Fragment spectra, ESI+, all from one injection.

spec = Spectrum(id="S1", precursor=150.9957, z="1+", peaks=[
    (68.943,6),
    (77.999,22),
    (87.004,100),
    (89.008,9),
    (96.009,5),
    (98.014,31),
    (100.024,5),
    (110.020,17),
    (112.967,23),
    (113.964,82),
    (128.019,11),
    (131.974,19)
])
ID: Not annotated. RT = 841 s

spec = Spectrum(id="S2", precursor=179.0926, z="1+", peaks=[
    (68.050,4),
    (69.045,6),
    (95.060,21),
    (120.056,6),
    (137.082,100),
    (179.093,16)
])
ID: Ion formula C8H11N4O+; adduct and structure open. Estimated probability 1.00. RT = 903 s.
Assigned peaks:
  68.050 = C4H6N+
  69.045 = C3H5N2+
  95.060 = C5H7N2+ (loss of C3H4N2O)
  120.056 = C6H6N3+ (loss of C2H5NO)
  137.082 = C6H9N4+ (loss of C2H2O)
  179.093 = precursor

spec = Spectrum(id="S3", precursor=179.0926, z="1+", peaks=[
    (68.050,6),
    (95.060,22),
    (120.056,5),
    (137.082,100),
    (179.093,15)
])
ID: Ion formula C8H11N4O+; adduct and structure open. Estimated probability 1.00. RT = 831 s.
Assigned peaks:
  68.050 = C4H6N+
  95.060 = C5H7N2+ (loss of C3H4N2O)
  120.056 = C6H6N3+ (loss of C2H5NO)
  137.082 = C6H9N4+ (loss of C2H2O)
  179.093 = precursor

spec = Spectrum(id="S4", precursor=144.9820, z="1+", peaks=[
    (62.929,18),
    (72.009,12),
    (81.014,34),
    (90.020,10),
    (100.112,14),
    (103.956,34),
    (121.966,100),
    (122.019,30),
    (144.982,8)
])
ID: Not annotated. RT = 857 s

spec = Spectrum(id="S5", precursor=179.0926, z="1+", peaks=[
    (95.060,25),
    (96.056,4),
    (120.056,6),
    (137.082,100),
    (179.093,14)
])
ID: Ion formula C8H11N4O+; adduct and structure open. Estimated probability 1.00. RT = 815 s.
Assigned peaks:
  95.060 = C5H7N2+ (loss of C3H4N2O)
  96.056 = C4H6N3+ (loss of C4H5NO)
  120.056 = C6H6N3+ (loss of C2H5NO)
  137.082 = C6H9N4+ (loss of C2H2O)
  179.093 = precursor

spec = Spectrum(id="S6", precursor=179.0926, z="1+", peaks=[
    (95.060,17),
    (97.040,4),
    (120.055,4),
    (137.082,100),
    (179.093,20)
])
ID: Ion formula C8H11N4O+; adduct and structure open. Estimated probability 1.00. RT = 810 s.
Assigned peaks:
  95.060 = C5H7N2+ (loss of C3H4N2O)
  97.040 = C4H5N2O+ (loss of C4H6N2)
  120.055 = C6H6N3+ (loss of C2H5NO)
  137.082 = C6H9N4+ (loss of C2H2O)
  179.093 = precursor

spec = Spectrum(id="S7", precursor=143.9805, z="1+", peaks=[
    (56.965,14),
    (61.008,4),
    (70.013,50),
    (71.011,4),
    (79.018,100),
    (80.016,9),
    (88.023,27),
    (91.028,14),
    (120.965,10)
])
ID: Unknown. RT = 846 s

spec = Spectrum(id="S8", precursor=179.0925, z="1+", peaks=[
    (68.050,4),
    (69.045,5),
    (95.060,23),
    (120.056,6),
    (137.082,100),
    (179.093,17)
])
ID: Ion formula C8H11N4O+; adduct and structure open. Estimated probability 1.00. RT = 908 s.
Assigned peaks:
  68.050 = C4H6N+
  69.045 = C3H5N2+
  95.060 = C5H7N2+ (loss of C3H4N2O)
  120.056 = C6H6N3+ (loss of C2H5NO)
  137.082 = C6H9N4+ (loss of C2H2O)
  179.093 = precursor

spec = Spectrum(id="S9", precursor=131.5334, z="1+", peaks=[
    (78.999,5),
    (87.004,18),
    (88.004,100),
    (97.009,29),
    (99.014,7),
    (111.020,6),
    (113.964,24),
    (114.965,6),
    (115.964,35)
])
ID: Not annotated. RT = 863 s

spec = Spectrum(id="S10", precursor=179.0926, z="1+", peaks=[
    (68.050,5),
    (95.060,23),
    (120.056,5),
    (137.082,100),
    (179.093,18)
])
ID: Ion formula C8H11N4O+; adduct and structure open. Estimated probability 1.00. RT = 820 s.
Assigned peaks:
  68.050 = C4H6N+
  95.060 = C5H7N2+ (loss of C3H4N2O)
  120.056 = C6H6N3+ (loss of C2H5NO)
  137.082 = C6H9N4+ (loss of C2H2O)
  179.093 = precursor

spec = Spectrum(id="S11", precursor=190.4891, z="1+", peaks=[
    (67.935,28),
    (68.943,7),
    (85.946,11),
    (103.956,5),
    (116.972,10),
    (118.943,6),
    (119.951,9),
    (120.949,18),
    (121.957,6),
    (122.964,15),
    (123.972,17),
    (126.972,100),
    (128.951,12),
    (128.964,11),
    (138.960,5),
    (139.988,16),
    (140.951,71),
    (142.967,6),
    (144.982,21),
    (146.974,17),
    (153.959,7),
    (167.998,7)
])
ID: Unassigned. RT = 841 s

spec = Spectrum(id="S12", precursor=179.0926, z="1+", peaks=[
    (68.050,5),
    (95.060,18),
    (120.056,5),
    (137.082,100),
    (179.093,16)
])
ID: Ion formula C8H11N4O+; adduct and structure open. Estimated probability 1.00. RT = 805 s.
Assigned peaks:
  68.050 = C4H6N+
  95.060 = C5H7N2+ (loss of C3H4N2O)
  120.056 = C6H6N3+ (loss of C2H5NO)
  137.082 = C6H9N4+ (loss of C2H2O)
  179.093 = precursor

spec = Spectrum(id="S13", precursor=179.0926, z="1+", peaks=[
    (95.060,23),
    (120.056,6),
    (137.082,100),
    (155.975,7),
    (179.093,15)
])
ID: Ion C8H11N4O+, likely [M+H]+ of C8H10N4O; structure open. Estimated probability 0.90. RT = 836 s.
Assigned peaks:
  95.060 = C5H7N2+ (loss of C3H4N2O)
  120.056 = C6H6N3+ (loss of C2H5NO)
  137.082 = C6H9N4+ (loss of C2H2O)
  179.093 = precursor

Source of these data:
Sample origin: Paenibacillus polymyxa
Instrument: Q Exactive
Extract: methanol-water 1:1
Time: 6 days
Method: C18 positive mode Q Exactive
Treatment: inoculated with Paenibacillus
Material: spent coffee grounds
Project: Paenibacillus in spent coffee grounds
Tags: Paenibacillus, Coffee, Food
MassIVE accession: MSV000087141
